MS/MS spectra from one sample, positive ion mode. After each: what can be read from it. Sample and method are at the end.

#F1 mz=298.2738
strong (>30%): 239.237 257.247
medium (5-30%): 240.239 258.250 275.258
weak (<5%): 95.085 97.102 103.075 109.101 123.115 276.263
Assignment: The ion is C18H36NO2+. tR 460 s.
Peak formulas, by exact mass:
239.237: C16H31O+ (loss of C2H5NO)
257.247: C16H33O2+ (loss of C2H3N)

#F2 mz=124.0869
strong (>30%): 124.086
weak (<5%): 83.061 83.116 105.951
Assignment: The ion is C6H10N3+. tR 464 s.
Peak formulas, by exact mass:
83.061: C4H7N2+ (loss of C2H3N)
124.086: precursor

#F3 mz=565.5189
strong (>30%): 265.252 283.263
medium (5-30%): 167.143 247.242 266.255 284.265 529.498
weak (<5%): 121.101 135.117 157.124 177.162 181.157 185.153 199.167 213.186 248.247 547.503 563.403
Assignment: The ion is C36H69O4+. Likely class: Fatty Acyls. tR 466 s.
Peak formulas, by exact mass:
121.101: C9H13+
167.143: C11H19O+
247.242: C18H31+
265.252: C18H33O+
283.263: C18H35O2+
529.498: C36H65O2+ (loss of 2 H2O)
547.503: C36H67O3+ (loss of H2O)

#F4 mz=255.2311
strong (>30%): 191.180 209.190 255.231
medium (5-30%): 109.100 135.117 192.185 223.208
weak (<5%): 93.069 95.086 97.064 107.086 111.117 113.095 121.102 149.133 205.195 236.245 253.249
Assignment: The ion is C16H31O2+. Likely class: Fatty Acyls. tR 469 s.
Peak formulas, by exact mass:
93.069: C7H9+
95.086: C7H11+
97.064: C6H9O+
107.086: C8H11+
109.100: C8H13+
111.117: C8H15+
113.095: C7H13O+
121.102: C9H13+
135.117: C10H15+
191.180: C14H23+ (loss of C2H8O2)
205.195: C15H25+ (loss of CH6O2)
209.190: C14H25O+ (loss of C2H6O)
255.231: precursor

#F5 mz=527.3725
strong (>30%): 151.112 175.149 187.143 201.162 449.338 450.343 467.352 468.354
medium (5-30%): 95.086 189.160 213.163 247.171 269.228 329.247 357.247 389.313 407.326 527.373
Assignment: The ion is C33H51O5+. tR 477 s.
Peak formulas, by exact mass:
95.086: C7H11+
151.112: C10H15O+
201.162: C15H21+
213.163: C16H21+
269.228: C20H29+
329.247: C22H33O2+
449.338: C31H45O2+ (loss of C2H6O3)
467.352: C31H47O3+ (loss of C2H4O2)
527.373: precursor
Candidates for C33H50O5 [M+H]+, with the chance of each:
COC(=O)C12CCC3(C)C(=CCC4C5(C)CCC(=O)C(C)(C)C5CCC43C)C1CC(C)(C)C(OC(C)=O)C2 (0.06)
COC(=O)C12CCC(C)=C(C=CC34OC3(C)CCC3C(C)(C)C(OC(C)=O)CCC34C)C1CC(C)(C)CC2 (0.05)
other (0.89)

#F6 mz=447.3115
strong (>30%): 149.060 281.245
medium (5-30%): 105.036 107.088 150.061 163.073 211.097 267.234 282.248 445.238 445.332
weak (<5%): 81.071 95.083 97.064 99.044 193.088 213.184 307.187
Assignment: Likely formula C27H42O5 ([M+H]+, ion C27H43O5+). Likely class: Benzene and substituted derivatives. tR 504 s.
Peak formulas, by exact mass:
97.064: C6H9O+
99.044: C5H7O2+
149.060: C9H9O2+
211.097: C11H15O4+
281.245: C18H33O2+
Candidates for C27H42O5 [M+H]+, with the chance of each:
CCCCCCC=CCCCCCCCC(=O)OCCOCCOC(=O)c1ccccc1 (in silico) (0.12)
other (0.88)

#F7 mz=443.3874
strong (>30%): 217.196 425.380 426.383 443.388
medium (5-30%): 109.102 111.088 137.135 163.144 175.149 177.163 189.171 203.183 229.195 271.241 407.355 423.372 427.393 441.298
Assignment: The ion is C30H51O2+. tR 526 s.
Peak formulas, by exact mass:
109.102: C8H13+
175.149: C13H19+
177.163: C13H21+
217.196: C16H25+
229.195: C17H25+
271.241: C20H31+
425.380: C30H49O+ (loss of H2O)
443.388: precursor

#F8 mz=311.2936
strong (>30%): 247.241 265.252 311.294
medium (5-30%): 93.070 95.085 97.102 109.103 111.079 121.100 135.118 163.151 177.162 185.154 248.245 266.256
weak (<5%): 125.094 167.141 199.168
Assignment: Likely formula C20H38O2 ([M+H]+, ion C20H39O2+). Likely class: Fatty Acyls. tR 531 s.
Peak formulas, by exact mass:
93.070: C7H9+
95.085: C7H11+
97.102: C7H13+
121.100: C9H13+
135.118: C10H15+
185.154: C11H21O2+
199.168: C12H23O2+
247.241: C18H31+ (loss of C2H8O2)
265.252: C18H33O+ (loss of C2H6O)
311.294: precursor

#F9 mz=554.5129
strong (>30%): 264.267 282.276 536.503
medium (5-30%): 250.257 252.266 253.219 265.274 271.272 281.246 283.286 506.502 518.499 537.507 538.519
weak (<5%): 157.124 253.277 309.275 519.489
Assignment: Likely formula C34H67NO4 ([M+H]+, ion C34H68NO4+). tR 574 s.
Peak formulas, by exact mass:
264.267: C18H34N+
281.246: C18H33O2+
536.503: C34H66NO3+ (loss of H2O)

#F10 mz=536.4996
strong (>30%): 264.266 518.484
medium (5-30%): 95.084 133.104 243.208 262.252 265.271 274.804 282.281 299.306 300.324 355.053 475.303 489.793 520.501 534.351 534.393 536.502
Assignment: Lipid: Cer 18:1;O2/16:1 (C34H65NO3, [M+H]+). May be an in-source fragment of F9. tR 574 s.
Peak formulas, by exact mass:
262.252: C18H32N+
264.266: C18H34N+
300.324: C19H42NO+
536.502: precursor

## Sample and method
Organism: Homo sapiens
Instrument: maXis
Preparation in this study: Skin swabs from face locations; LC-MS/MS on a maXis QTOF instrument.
Material: facial skin swab
Time: day 1, 24 hours after first use
Treatment: Colgate facial cleanser
Dataset: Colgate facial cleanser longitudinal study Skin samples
